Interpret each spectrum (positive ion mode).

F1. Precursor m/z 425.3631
++++ > 70 %: 123.117 [C9H15+]; 177.164 [C13H21+]; 213.185 [C13H25O2+]
+++ 30–70 %: 81.071 [C6H9+]; 85.065 [C5H9O+]; 95.086 [C7H11+]; 107.086 [C8H11+]; 121.102 [C9H13+]
++ 10–30 %: 57.034 [C3H5O+]; 69.071 [C5H9+]; 93.070 [C7H9+]; 109.102 [C8H13+]; 125.097 [C8H13O+]; 135.117 [C10H15+]; 139.112 [C9H15O+]; 149.133 [C11H17+]; 195.175 [C13H23O+]; 355.263
Annotation: Composition C26H49O4+; not identified further. Observed at 15.2 min.

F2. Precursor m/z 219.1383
++++ > 70 %: 123.081 [C8H11O+ (loss of C6H8O)]; 147.117 [C11H15+ (loss of C3H4O2)]; 219.138 [C14H19O2+ precursor]
+++ 30–70 %: 57.071 [C4H9+]; 121.065 [C8H9O+ (loss of C6H10O)]; 201.128 [C14H17O+ (loss of H2O)]
++ 10–30 %: 93.070 [C7H9+]; 95.086 [C7H11+]; 97.065 [C6H9O+]; 107.086 [C8H11+]; 109.102 [C8H13+]; 127.112 [C8H15O+ (loss of C6H4O)]; 131.086 [C10H11+ (loss of C4H8O2)]; 145.101 [C11H13+ (loss of C3H6O2)]; 149.096 [C10H13O+ (loss of C4H6O)]; 159.117 [C12H15+ (loss of C2H4O2)]; 173.133 [C13H17+ (loss of CH2O2)]; 191.143 [C13H19O+ (loss of CO)]
Annotation: Composition C14H19O2+; not identified further. Observed at 14.4 min.

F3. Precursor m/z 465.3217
++++ > 70 %: 411.290 [C27H39O3+ (loss of 3 H2O)]
+++ 30–70 %: 81.071 [C6H9+]; 95.086 [C7H11+]; 107.086 [C8H11+]; 121.102 [C9H13+]; 133.101 [C10H13+]; 145.101 [C11H13+]; 147.117 [C11H15+]; 159.117 [C12H15+]; 161.132 [C12H17+]; 173.133 [C13H17+]; 187.148 [C14H19+]; 253.196 [C19H25+]; 271.207 [C19H27O+]; 294.113; 296.128; 340.118; 429.301 [C27H41O4+ (loss of 2 H2O)]
Annotation: Composition C27H45O6+; not identified further. Likely class: Steroids and steroid derivatives. Observed at 14.6 min.

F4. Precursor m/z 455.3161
++++ > 70 %: 81.071 [C6H9+]; 95.086 [C7H11+]; 107.086 [C8H11+]; 119.086 [C9H11+]; 121.102 [C9H13+]; 147.117 [C11H15+]; 161.133 [C12H17+]; 171.117 [C13H15+]; 173.133 [C13H17+]; 175.149 [C13H19+]; 187.149 [C14H19+]
+++ 30–70 %: 105.070 [C8H9+]; 109.102 [C8H13+]; 133.101 [C10H13+]; 145.101 [C11H13+]; 149.133 [C11H17+]; 159.117 [C12H15+]; 185.133 [C14H17+]
Annotation: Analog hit: enoxolone | CC1(C(=O)O)CCC2(C)CCC3(C)C(=CC(=O)C4C5(C)CCC(O)C(C)(C)C5CCC43C)C2C1 | [M+H-H2O]+ | delta +1.9793 | +O -CH2. Ion formula C29H43O4+. The formula is firmer than the structure. Observed at 14.4 min.

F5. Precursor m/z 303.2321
++++ > 70 %: 95.086 [C7H11+]; 107.086 [C8H11+]; 109.102 [C8H13+]; 118.123; 135.117 [C10H15+]
+++ 30–70 %: 69.071 [C5H9+]; 71.050 [C4H7O+]; 81.071 [C6H9+]; 83.086 [C6H11+]; 93.071 [C7H9+]; 95.050 [C6H7O+]; 119.086 [C9H11+]; 121.102 [C9H13+]; 133.102 [C10H13+]; 147.117 [C11H15+]; 161.133 [C12H17+]; 175.149 [C13H19+]; 303.233 [C20H31O2+ precursor]
Annotation: Composition C20H31O2+; not identified further. Observed at 15.8 min.

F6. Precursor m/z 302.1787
++++ > 70 %: 75.027 [C3H7S+]; 165.128 [C11H17O+]
+++ 30–70 %: 92.053 [C3H10NS+]; 147.117 [C11H15+]; 256.173 [C14H26NOS+ (loss of CH2O2)]
++ 10–30 %: 105.070 [C8H9+]; 107.086 [C8H11+]; 121.102 [C9H13+]; 123.117 [C9H15+]; 183.138 [C11H19O2+]
+ ≤ 10 %: 71.086 [C5H11+]; 81.070 [C6H9+]; 93.070 [C7H9+]; 95.086 [C7H11+]; 109.102 [C8H13+]; 119.086 [C9H11+]; 208.170 [C13H22NO+ (loss of C2H6O2S)]; 284.168 [C15H26NO2S+ (loss of H2O)]
Annotation: Ion C15H28NO3S+, likely [M+H]+ of C15H27NO3S; structure open. Observed at 13.8 min.

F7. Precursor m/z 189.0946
++++ > 70 %: 123.081 [C8H11O+ (loss of CH6OS)]; 189.095 [C9H17O2S+ precursor]
+++ 30–70 %: 95.086 [C7H11+ (loss of C2H6O2S)]
++ 10–30 %: 61.012 [C2H5S+]; 81.071 [C6H9+]; 97.102 [C7H13+ (loss of C2H4O2S)]; 106.905; 125.096 [C8H13O+ (loss of CH4OS)]; 133.101; 147.931; 171.084 [C9H15OS+ (loss of H2O)]
+ ≤ 10 %: 83.086 [C6H11+]; 107.086 [C8H11+ (loss of CH6O2S)]; 109.102 [C8H13+ (loss of CH4O2S)]; 111.081 [C7H11O+ (loss of C2H6OS)]; 119.086 [C9H11+ (loss of H6O2S)]; 147.117; 161.133
Annotation: Composition C9H17O2S+; not identified further. Possibly formed in the source. Observed at 15.1 min.

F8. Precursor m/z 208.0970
++++ > 70 %: 208.097 [C11H14NO3+ precursor]
+++ 30–70 %: 69.034 [C4H5O+]; 180.102 [C10H14NO2+ (loss of CO)]
+ ≤ 10 %: 70.038; 106.029 [C6H4NO+]; 109.065 [C7H9O+ (loss of C4H5NO2)]; 109.102 [C8H13+ (loss of C3HNO3)]; 119.086 [C9H11+ (loss of C2H3NO3)]; 124.040 [C6H6NO2+ (loss of C5H8O)]; 134.097 [C9H12N+ (loss of C2H2O3)]; 139.112; 149.096 [C10H13O+ (loss of CHNO2)]; 149.133; 151.076 [C9H11O2+ (loss of C2H3NO)]; 162.055 [C9H8NO2+ (loss of C2H6O)]; 162.091 [C10H12NO+ (loss of CH2O2)]; 190.086 [C11H12NO2+ (loss of H2O)]; 191.144
Annotation: Ion C11H14NO3+, likely [M+H]+ of C11H13NO3; structure open. Observed at 14.1 min.

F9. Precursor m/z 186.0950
++++ > 70 %: 186.095 [C9H16NOS+ precursor]
+++ 30–70 %: 138.092 [C8H12NO+ (loss of CH4S)]
++ 10–30 %: 109.102 [C8H13+ (loss of CH3NOS)]
+ ≤ 10 %: 57.071 [C4H9+]; 67.055 [C5H7+]; 69.071 [C5H9+]; 71.086 [C5H11+]; 81.070 [C6H9+]; 83.086 [C6H11+]; 85.066 [C5H9O+]; 93.071 [C7H9+ (loss of C2H7NOS)]; 95.086 [C7H11+ (loss of C2H5NOS)]; 107.086 [C8H11+ (loss of CH5NOS)]; 109.065 [C7H9O+ (loss of C2H7NS)]; 119.976; 123.117 [C9H15+ (loss of HNOS)]; 125.084; 173.118
Annotation: Composition C9H16NOS+; not identified further. Observed at 14.8 min.

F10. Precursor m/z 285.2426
++++ > 70 %: 95.086 [C7H11+]; 135.117 [C10H15+]; 267.232 [C17H31O2+ (loss of H2O)]
+++ 30–70 %: 67.055 [C5H7+]; 81.071 [C6H9+]; 93.071 [C7H9+]; 107.086 [C8H11+]; 109.102 [C8H13+]; 121.102 [C9H13+]; 149.133 [C11H17+]
++ 10–30 %: 69.071 [C5H9+]; 79.055 [C6H7+]; 83.086 [C6H11+]; 97.065 [C6H9O+]; 123.117 [C9H15+]; 189.165; 231.211 [C17H27+ (loss of 3 H2O)]; 249.222 [C17H29O+ (loss of 2 H2O)]
Annotation: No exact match. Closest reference: FA 18:2;O ([M+H]+ 297.2424), shifted by -12.0000 (-C). Ion C17H33O3+, neutral C17H32O3. Treat the relationship as a lead only. Observed at 15.1 min.

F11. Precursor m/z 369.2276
++++ > 70 %: 107.086 [C8H11+]; 149.096 [C10H13O+]
+++ 30–70 %: 93.071 [C7H9+]; 95.086 [C7H11+]; 97.065 [C6H9O+]; 109.102 [C8H13+]; 121.101 [C9H13+]; 123.081 [C8H11O+]; 137.096 [C9H13O+]; 167.107 [C10H15O2+]; 287.201 [C19H27O2+ (loss of CH6O4)]; 323.236; 351.234
++ 10–30 %: 69.071 [C5H9+]; 81.070 [C6H9+]; 105.070 [C8H9+]; 315.196 [C20H27O3+ (loss of 3 H2O)]; 333.205
Annotation: Composition C20H33O6+; not identified further. Observed at 15.1 min.

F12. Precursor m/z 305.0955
++++ > 70 %: 261.106 [C14H17N2OS+ (loss of CO2)]; 305.096 [C15H17N2O3S+ precursor]
+++ 30–70 %: 233.075 [C12H13N2OS+ (loss of C3H4O2)]
++ 10–30 %: 81.071 [C6H9+]; 95.086 [C7H11+]; 109.065 [C7H9O+]; 109.102 [C8H13+]; 205.080 [C11H13N2S+]; 215.119 [C13H15N2O+ (loss of C2H2O2S)]; 220.080 [C12H14NOS+ (loss of C3H3NO2)]; 231.059 [C12H11N2OS+ (loss of C3H6O2)]; 245.075 [C13H13N2OS+ (loss of C2H4O2)]; 259.088; 269.212; 290.073 [C14H14N2O3S+•]
+ ≤ 10 %: 69.071 [C5H9+]; 123.117; 251.201
Annotation: Ion C15H17N2O3S+, likely [M+H]+ of C15H16N2O3S; structure open. Observed at 14.2 min.

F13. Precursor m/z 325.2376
++++ > 70 %: 147.117 [C11H15+]
+++ 30–70 %: 95.086 [C7H11+]; 145.102 [C11H13+]; 307.243
++ 10–30 %: 81.071 [C6H9+]; 93.071 [C7H9+]; 105.070 [C8H9+]; 107.086 [C8H11+]; 109.102 [C8H13+]; 111.081 [C7H11O+]; 119.086 [C9H11+]; 121.102 [C9H13+]; 133.102 [C10H13+]; 135.117 [C10H15+]; 159.117 [C12H15+]; 161.133 [C12H17+]; 215.180 [C16H23+]; 221.154 [C14H21O2+]
Annotation: Composition C19H33O4+; not identified further. Observed at 16.2 min.

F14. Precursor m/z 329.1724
++++ > 70 %: 98.985; 329.173 [C18H26NaO4+ precursor]
+++ 30–70 %: 81.071 [C6H9+]; 95.086 [C7H11+]; 107.086 [C8H11+]; 109.102 [C8H13+]; 121.102 [C9H13+]; 275.201; 293.212
++ 10–30 %: 67.055 [C5H7+]; 83.086 [C6H11+]; 93.071 [C7H9+]; 119.086 [C9H11+]; 125.097 [C8H13O+]; 133.102 [C10H13+]; 135.117 [C10H15+]; 147.117 [C11H15+]; 159.117 [C12H15+]
Annotation: Ion C18H26NaO4+, likely [M+Na]+ of C18H26O4; structure open. Another ion of the same compound would help confirm this. Observed at 15.5 min.

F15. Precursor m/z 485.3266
++++ > 70 %: 173.133 [C13H17+]; 175.148 [C13H19+]; 187.149 [C14H19+]; 201.164 [C15H21+]
+++ 30–70 %: 95.086 [C7H11+]; 107.086 [C8H11+]; 109.102 [C8H13+]; 119.086 [C9H11+]; 121.102 [C9H13+]; 133.101 [C10H13+]; 145.101 [C11H13+]; 147.117 [C11H15+]; 159.117 [C12H15+]; 161.133 [C12H17+]; 185.133 [C14H17+]; 219.138 [C14H19O2+]; 229.159 [C16H21O+]; 439.322 [C29H43O3+ (loss of CH2O2)]
Annotation: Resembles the [M+H]+ spectrum of ilexgeninA (CC1CCC2(C(=O)O)CCC3(C)C(=CCC4C5(C)CCC(O)C(C)(C(=O)O)C5CCC43C)C2C1(C)O, m/z 503.3367); the precursor differs by -H2O. Ion formula C30H45O5+. Most simply water lost: an anhydro form, or an in-source dehydration ion of the same compound, position undetermined. The scaffold is a hypothesis. Observed at 15.2 min.

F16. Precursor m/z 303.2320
++++ > 70 %: 99.045 [C5H7O2+]; 109.102 [C8H13+]
+++ 30–70 %: 81.071 [C6H9+]; 95.086 [C7H11+]; 97.065 [C6H9O+]; 99.081 [C6H11O+]; 107.086 [C8H11+]; 121.102 [C9H13+]; 161.133 [C12H17+]; 237.149; 303.232 [C20H31O2+ precursor]
++ 10–30 %: 93.070 [C7H9+]; 101.060 [C5H9O2+]; 113.060 [C6H9O2+]; 123.117 [C9H15+]; 127.076 [C7H11O2+]; 147.117 [C11H15+]; 219.138 [C14H19O2+ (loss of C6H12)]
Annotation: Composition C20H31O2+; not identified further. Observed at 14.3 min.

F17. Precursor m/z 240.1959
++++ > 70 %: 149.024; 149.133 [C11H17+ (loss of C3H9NO2)]
+++ 30–70 %: 95.086 [C7H11+]; 107.086 [C8H11+]; 109.102 [C8H13+]; 121.102 [C9H13+]; 199.039; 223.170 [C14H23O2+ (loss of NH3)]
++ 10–30 %: 69.071 [C5H9+]; 81.071 [C6H9+]; 83.086 [C6H11+]; 93.070 [C7H9+]; 123.117 [C9H15+]; 147.117 [C11H15+ (loss of C3H11NO2)]; 177.164 [C13H21+ (loss of CH5NO2)]; 181.123 [C11H17O2+ (loss of C3H9N)]; 187.148 [C14H19+ (loss of 2 H2O + NH3)]; 205.159 [C14H21O+ (loss of H2O + NH3)]
Annotation: Ion C14H26NO2+, likely [M+NH4]+ of C14H22O2; structure open. Observed at 14.4 min.
Chance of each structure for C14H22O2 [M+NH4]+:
- CC1C(=O)OC2CC(C)(C3CCC3)CCC21, p=8%
- CC=CCC1(C)CCC2C(C1)OC(=O)C2C, p=4%
- none of these, p=88%

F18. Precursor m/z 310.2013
++++ > 70 %: 177.091 [C11H13O2+]
+++ 30–70 %: 137.060 [C8H9O2+]; 257.154 [C17H21O2+ (loss of 2 H2O + NH3)]
++ 10–30 %: 163.076 [C10H11O2+]; 189.091; 247.170 [C16H23O2+ (loss of CH5NO2)]; 275.165 [C17H23O3+ (loss of H2O + NH3)]
+ ≤ 10 %: 81.071 [C6H9+]; 95.086; 109.102; 123.081; 139.112; 149.060 [C9H9O2+]; 175.075; 191.107 [C12H15O2+]; 201.092; 264.172; 275.200
Annotation: Ion C17H28NO4+, likely [M+NH4]+ of C17H24O4; structure open. Observed at 14.9 min.
Chance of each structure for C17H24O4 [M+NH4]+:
- Cc1cc(O)cc2c1OC(C)(CCCC(C)C(=O)O)CC2, p=28%
- Cc1cc(O)cc2c1OC(C)(CCC=C(CO)CO)CC2, p=6%
- CCC(CC1(C)CCc2cc(O)c(C)c(C)c2O1)C(=O)O, p=5%
- Cc1c(O)cc2c(c1C)OC(C)(CCCCC(=O)O)CC2, p=3%
- none of these, p=58%

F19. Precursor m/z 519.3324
++++ > 70 %: 219.138 [C14H19O2+]
+++ 30–70 %: 95.086 [C7H11+]; 119.086 [C9H11+]; 133.101 [C10H13+]; 145.101 [C11H13+]; 147.117 [C11H15+]; 159.117 [C12H15+]; 173.133 [C13H17+]; 175.149 [C13H19+]; 187.148 [C14H19+]; 189.128 [C13H17O+]; 201.128 [C14H17O+]; 201.164 [C15H21+]; 207.138 [C13H19O2+]; 215.143; 471.311 [C29H43O5+ (loss of CH4O2)]
++ 10–30 %: 107.086; 185.133 [C14H17+]
Annotation: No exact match. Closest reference: Arjungenin, CC1(C)CCC2(C(=O)O)CCC3(C)C(=CCC4C5(C)CC(O)C(O)C(C)(CO)C5CCC43C)C2C1O ([M+H-H2O]+ 487.3418), shifted by +31.9898 (+O2). That gives C30H47O7+. The link is tentative. Observed at 14.2 min.

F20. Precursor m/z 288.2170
++++ > 70 %: 189.164 [C14H21+ (loss of CH9NO4)]; 235.169 [C15H23O2+ (loss of 2 H2O + NH3)]
+++ 30–70 %: 217.159 [C15H21O+ (loss of H9NO3)]
++ 10–30 %: 81.071 [C6H9+]; 95.086 [C7H11+]; 97.065 [C6H9O+]; 99.045; 109.102 [C8H13+]; 123.081; 125.060; 137.097 [C9H13O+]; 179.107; 185.071; 199.148 [C15H19+ (loss of H11NO4)]; 207.174 [C14H23O+ (loss of CH7NO3)]; 213.066
+ ≤ 10 %: 83.086 [C6H11+]; 111.117 [C8H15+]
Annotation: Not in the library, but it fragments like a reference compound (NC(CCCCCC(=O)O)CCCCC(=O)O) offset by +42.0470 = +C3H6. That gives C15H29NO4 ([M+H]+). Treat the relationship as a lead only. Observed at 15.2 min.

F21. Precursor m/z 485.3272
++++ > 70 %: 159.117 [C12H15+]; 161.133 [C12H17+]; 185.133 [C14H17+]; 187.149 [C14H19+]; 199.149 [C15H19+]; 449.307 [C30H41O3+ (loss of 2 H2O)]; 467.320
+++ 30–70 %: 95.086 [C7H11+]; 107.086 [C8H11+]; 119.086 [C9H11+]; 145.102 [C11H13+]; 147.117 [C11H15+]; 171.117 [C13H15+]; 173.133 [C13H17+]; 175.148 [C13H19+]; 191.144 [C13H19O+]; 203.144 [C14H19O+]; 217.159 [C15H21O+]
Annotation: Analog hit: Arjungenin | CC1(C)CCC2(C(=O)O)CCC3(C)C(=CCC4C5(C)CC(O)C(O)C(C)(CO)C5CCC43C)C2C1O | [M+H-H2O]+ | delta -2.0157 | -H2. Ion formula C30H45O5+. Treat the relationship as a lead only. Observed at 16.0 min.

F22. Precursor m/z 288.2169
++++ > 70 %: 109.102 [C8H13+]; 149.133 [C11H17+]
+++ 30–70 %: 95.086 [C7H11+]; 189.164 [C14H21+ (loss of CH9NO4)]; 217.159 [C15H21O+ (loss of H9NO3)]; 235.169 [C15H23O2+ (loss of 2 H2O + NH3)]; 253.181 [C15H25O3+ (loss of H2O + NH3)]
++ 10–30 %: 69.071 [C5H9+]; 81.071 [C6H9+]; 83.086 [C6H11+]; 97.065 [C6H9O+]; 107.086 [C8H11+]; 115.076 [C6H11O2+]; 119.086 [C9H11+]; 121.102 [C9H13+]; 133.102 [C10H13+]; 207.175 [C14H23O+ (loss of CH7NO3)]; 225.185 [C14H25O2+ (loss of CH5NO2)]
Annotation: Ion C15H30NO4+, likely [M+NH4]+ of C15H26O4; structure open. Observed at 14.2 min.

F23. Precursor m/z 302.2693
++++ > 70 %: 267.232 [C17H31O2+ (loss of H2O + NH3)]
+++ 30–70 %: 135.117 [C10H15+]
++ 10–30 %: 81.071 [C6H9+]; 95.086 [C7H11+]; 109.102 [C8H13+]; 121.102 [C9H13+]; 149.133 [C11H17+]; 231.211 [C17H27+ (loss of H9NO3)]; 249.222 [C17H29O+ (loss of 2 H2O + NH3)]; 261.184
+ ≤ 10 %: 67.055 [C5H7+]; 69.071 [C5H9+]; 83.086 [C6H11+]; 93.071 [C7H9+]; 107.086 [C8H11+]; 123.117 [C9H15+]; 133.101 [C10H13+]; 189.165 [C14H21+]
Annotation: Ion C17H36NO3+, likely [M+NH4]+ of C17H32O3; structure open. Observed at 15.1 min.

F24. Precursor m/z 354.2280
++++ > 70 %: 165.091 [C10H13O2+]; 301.181 [C19H25O3+ (loss of 2 H2O + NH3)]
+++ 30–70 %: 283.170 [C19H23O2+ (loss of H9NO3)]; 319.191 [C19H27O4+ (loss of H2O + NH3)]
++ 10–30 %: 81.071 [C6H9+]; 95.086 [C7H11+]; 123.117 [C9H15+]; 125.096 [C8H13O+]; 149.096 [C10H13O+]; 159.117 [C12H15+]; 203.107
+ ≤ 10 %: 109.102 [C8H13+]; 121.101 [C9H13+]; 123.081 [C8H11O+]; 145.101 [C11H13+]; 273.153; 273.184; 291.160 [C17H23O4+ (loss of C2H9NO)]
Annotation: Ion C19H32NO5+, likely [M+NH4]+ of C19H28O5; structure open. Observed at 15.0 min.

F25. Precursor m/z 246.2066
++++ > 70 %: 183.175 [C12H23O+ (loss of CH5NO2)]
+++ 30–70 %: 109.102 [C8H13+]; 165.164 [C12H21+ (loss of CH7NO3)]
++ 10–30 %: 95.086 [C7H11+]; 123.117 [C9H15+]
+ ≤ 10 %: 57.034 [C3H5O+]; 69.071 [C5H9+]; 81.071 [C6H9+]; 83.086 [C6H11+]; 85.065 [C5H9O+]; 109.065; 111.117 [C8H15+]; 113.097; 121.102; 133.101; 175.148; 186.100; 229.180 [C13H25O3+ (loss of NH3)]
Annotation: Composition C13H28NO3+; not identified further. Observed at 15.4 min.

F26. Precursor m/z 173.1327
++++ > 70 %: 109.102 [C8H13+ (loss of C5H4)]; 173.133 [C13H17+ precursor]
+++ 30–70 %: 67.055 [C5H7+]; 131.086 [C10H11+ (loss of C3H6)]
++ 10–30 %: 81.070 [C6H9+ (loss of C7H8)]; 95.086 [C7H11+ (loss of C6H6)]; 145.101 [C11H13+ (loss of C2H4)]
+ ≤ 10 %: 85.065; 97.065; 99.081; 113.060; 119.086 [C9H11+ (loss of C4H6)]; 127.076; 127.112; 139.112; 155.070; 155.107; 158.109
Annotation: Composition C13H17+; not identified further. Observed at 15.3 min.

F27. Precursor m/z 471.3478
++++ > 70 %: 95.086 [C7H11+]; 119.086 [C9H11+]; 161.133 [C12H17+]; 175.149 [C13H19+]; 187.148 [C14H19+]; 201.165 [C15H21+]; 205.159 [C14H21O+]
+++ 30–70 %: 81.071 [C6H9+]; 105.071 [C8H9+]; 107.086 [C8H11+]; 109.102 [C8H13+]; 121.101 [C9H13+]; 145.102 [C11H13+]; 147.117 [C11H15+]; 159.117 [C12H15+]; 173.133 [C13H17+]; 221.154 [C14H21O2+]; 453.340 [C30H45O3+ (loss of H2O)]
Annotation: Formula only (level 4): ion C30H47O4+; adduct uncertain. Observed at 16.1 min.

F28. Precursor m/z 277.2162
++++ > 70 %: 93.071 [C7H9+]; 107.086 [C8H11+]; 121.102 [C9H13+]; 135.117 [C10H15+]; 277.218 [C18H29O2+ precursor]
+++ 30–70 %: 67.055 [C5H7+]; 69.071 [C5H9+]; 79.055 [C6H7+]; 81.071 [C6H9+]; 95.086 [C7H11+]; 109.102 [C8H13+]; 119.086 [C9H11+]; 133.102 [C10H13+]; 149.133 [C11H17+]; 259.110
++ 10–30 %: 83.086 [C6H11+]; 85.066 [C5H9O+]; 147.117 [C11H15+]
Annotation: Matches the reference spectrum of FA 18:3;O: C18H30O3, ion [M+H-H2O]+. Belongs to fatty acid. Observed at 14.8 min.

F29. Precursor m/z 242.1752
++++ > 70 %: 107.086 [C8H11+]; 161.133 [C12H17+ (loss of CH7NO3)]
+++ 30–70 %: 83.050 [C5H7O+]; 133.101 [C10H13+]; 135.081; 151.112 [C10H15O+ (loss of C3H9NO2)]; 179.144 [C12H19O+ (loss of CH5NO2)]; 189.128 [C13H17O+ (loss of 2 H2O + NH3)]; 207.138 [C13H19O2+ (loss of H2O + NH3)]; 226.044
++ 10–30 %: 57.034 [C3H5O+]; 81.071 [C6H9+]; 85.065 [C5H9O+]; 93.071 [C7H9+]; 95.086 [C7H11+]; 109.102 [C8H13+]; 127.076 [C7H11O2+]; 194.064
Annotation: Composition C13H24NO3+; not identified further. Possibly formed in the source. Observed at 14.5 min.

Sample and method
Source given for the study: C57BL/6
Instrument: Q-Exactive
Study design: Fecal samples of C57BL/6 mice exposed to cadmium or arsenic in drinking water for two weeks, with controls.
Method: nanoLC Q-Exactive positive DDA
Data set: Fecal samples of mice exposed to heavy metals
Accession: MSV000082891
